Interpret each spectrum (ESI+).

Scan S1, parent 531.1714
127.0372  3 / 147.0417  9 C9H7O2+ / 155.0798  3 / 175.0370  34 C10H7O3+ / 176.0401  3 / 207.0642  100 C11H11O4+ / 208.0662  15 / 225.0732  3 / 229.1535  4 / 351.1055  2
Assignment: The ion is C23H31O14+. Eluted at 251 s.

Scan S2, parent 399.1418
128.0584  10 / 129.0684  79 C10H9+ / 130.0723  17 / 157.0636  92 C11H9O+ / 173.0580  61 C11H9O2+ / 185.0578  27 C12H9O2+ / 187.0731  100 C12H11O2+ / 188.0778  10 / 213.0562  11 / 231.0637  77 C13H11O4+ (piece *C1c2cc3c(cc2CC2COC(=O)C21)OCO3)
Assignment: Deoxypodophyllotoxin, C22H22O7, [M+H]+, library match (level 2). SMILES COc1cc(C2c3cc4c(cc3CC3COC(=O)C32)OCO4)cc(OC)c1OC. Eluted at 349 s.

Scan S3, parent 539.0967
257.0427  4 C14H9O5+ / 270.0529  4 / 286.0463  4 C15H10O6+• / 387.0818  2 C23H15O6+ / 389.0986  2 / 539.0967  100 C30H19O10+ (precursor)
Assignment: The ion is C30H19O10+. Eluted at 362 s.

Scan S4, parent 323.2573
95.0846  30 C7H11+ / 107.0839  22 C8H11+ / 109.0996  30 C8H13+ / 121.0994  27 C9H13+ / 135.1154  77 C10H15+ / 147.1155  15 C11H15+ / 149.1311  100 C11H17+ / 163.1463  27 C12H19+ / 177.1622  18 C13H21+ / 277.2513  66 C19H33O+ loss of CH2O2
Assignment: [M+H]+, C20H34O3, C=C1CCC2C(C)(C(=O)O)CCCC2(C)C1CCC(C)CCO, Imbricatolic Acid [level 2]. Eluted at 400 s.

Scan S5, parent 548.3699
86.0971  6 / 104.1054  17 C5H14NO+ / 184.0729  100 / 185.0774  5 / 258.1133  9 / 548.3676  28 C28H55NO7P+ (precursor)
Assignment: lysophosphatidylcholine; LPC 20:2; C28H54NO7P; [M+H]+. Eluted at 441 s.

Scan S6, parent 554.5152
135.1165  9 C10H15+ / 264.2669  29 C18H34N+ / 272.2572  16 C16H34NO2+ / 282.2785  67 C18H36NO+ / 283.2812  13 / 296.2584  8 / 518.4912  13 C34H64NO2+ loss of 2 H2O / 536.5019  100 C34H66NO3+ loss of H2O / 537.5071  37 / 551.6328  10
Assignment: The ion is C34H68NO4+. Eluted at 603 s.

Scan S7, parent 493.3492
127.1101  12 C8H15O+ / 155.1420  11 C10H19O+ / 299.2191  23 C17H31O4+ / 300.2238  8 / 321.2025  9 C17H30NaO4+ / 327.2508  25 C19H35O4+ / 349.2342  9 C19H34NaO4+ / 355.2834  24 C21H39O4+ / 377.2640  11 C21H38NaO4+ / 493.3489  100 C27H50NaO6+ (precursor)
Assignment: C27H50NaO6+; most likely C27H50O6 as [M+Na]+. No structure assigned. Class: Glycerolipids. Eluted at 617 s.

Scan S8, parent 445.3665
109.1018  11 / 111.0773  12 / 137.0589  15 C8H9O2+ / 139.0733  100 C8H11O2+ / 149.1304  21 C11H17+ / 151.0738  12 C9H11O2+ / 165.0525  16 C9H9O3+ / 165.0891  11 C10H13O2+ / 307.2983  21 C21H39O+ / 417.3709  16 C28H49O2+ loss of CO
Assignment: The ion is C29H49O3+. Eluted at 624 s.
Candidates for C29H48O3 [M+H]+, with the chance of each: Cc1c(C)c2c(c(C=O)c1O)CCC(C)(CCCC(C)CCCC(C)CCCC(C)C)O2: 0.08; CC(=CCC1=C(C)C(=O)C2(C)OC2(C)C1=O)CCCC(C)CCCC(C)CCCC(C)C: 0.04; something else: 0.88

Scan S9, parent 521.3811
127.1102  7 C8H15O+ / 155.1411  17 C10H19O+ / 299.2195  8 C17H31O4+ / 327.2526  33 C19H35O4+ / 328.2562  11 / 349.2348  11 / 355.2839  15 / 383.3151  24 C23H43O4+ / 405.2959  10 C23H42NaO4+ / 521.3808  100 C29H54NaO6+ (precursor)
Assignment: C29H54NaO6+; most likely C29H54O6 as [M+Na]+. No structure assigned. Class: Glycerolipids. Eluted at 643 s.

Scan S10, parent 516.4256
95.0841  20 C7H11+ / 99.0799  28 C6H11O+ / 127.1092  32 / 155.1406  51 C10H19O+ / 299.2188  55 C17H31O4+ / 327.2516  100 C19H35O4+ / 328.2544  18 / 355.2840  53 / 383.3151  82 / 384.3142  15
Assignment: The ion is C29H58NO6+. Eluted at 644 s.

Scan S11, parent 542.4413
99.0785  19 C6H11O+ / 135.1145  13 C10H15+ / 243.1567  100 C13H23O4+ / 244.1638  12 / 265.2504  15 C18H33O+ / 297.2037  25 C17H29O4+ / 409.3300  72 / 410.3381  13 C28H44NO+ / 437.3625  75 C30H47NO+• / 438.3643  14
Assignment: The ion is C31H60NO6+. Eluted at 652 s.

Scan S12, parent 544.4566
99.0795  22 C6H11O+ / 271.1893  73 C15H27O4+ / 293.1711  16 C17H25O4+ / 299.2198  71 C17H31O4+ / 355.2837  51 C21H39O4+ / 411.3462  100 / 412.3494  19 / 433.3277  16 / 439.3806  37 / 440.3806  17
Assignment: The ion is C31H62NO6+. Class: Glycerolipids. Eluted at 673 s.

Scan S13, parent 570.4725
127.1095  27 C8H15O+ / 271.1883  100 C15H27O4+ / 272.1924  19 / 293.1720  19 C17H25O4+ / 297.2069  17 C20H27NO+• / 299.2187  14 C17H31O4+ / 409.3300  40 C25H45O4+ / 410.3431  13 / 437.3635  33 C30H47NO+• / 465.3930  67
Assignment: The ion is C33H64NO6+. Class: Glycerolipids. Eluted at 679 s.

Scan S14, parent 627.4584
327.2521  10 C19H35O4+ / 349.2297  4 C19H34NaO4+ / 383.3134  3 C23H43O4+ / 405.3000  6 / 427.2823  4 / 517.4252  7 / 518.4277  4 / 539.4059  4 / 624.0309  5 / 627.4591  100 C37H64NaO6+ (precursor)
Assignment: C37H64NaO6+; most likely C37H64O6 as [M+Na]+. No structure assigned. Eluted at 688 s.

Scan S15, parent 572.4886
99.0796  30 C6H11O+ / 155.1413  33 C10H19O+ / 211.2030  25 C14H27O+ / 299.2188  51 C17H31O4+ / 327.2507  77 C19H35O4+ / 349.2326  27 / 355.2815  31 C21H39O4+ / 383.3157  55 / 411.3480  43 / 439.3769  100
Assignment: The ion is C33H66NO6+. Eluted at 703 s.

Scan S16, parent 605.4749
155.1422  7 C10H19O+ / 355.2838  7 C21H39O4+ / 377.2656  5 C21H38NaO4+ / 383.3163  9 / 405.2976  4 / 411.3459  19 C25H47O4+ / 412.3480  6 / 433.3290  9 / 439.3795  7 / 605.4746  100 C35H66NaO6+ (precursor)
Assignment: Ion formula probably C35H66NaO6+. Eluted at 736 s.

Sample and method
Source given for the study: food metagenome
MS platform: maXis
Extract: ethanol
Material: food and beverage
Method: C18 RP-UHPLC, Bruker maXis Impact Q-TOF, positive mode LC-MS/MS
Study: Global Foodomics dataset 3500
Tags: food
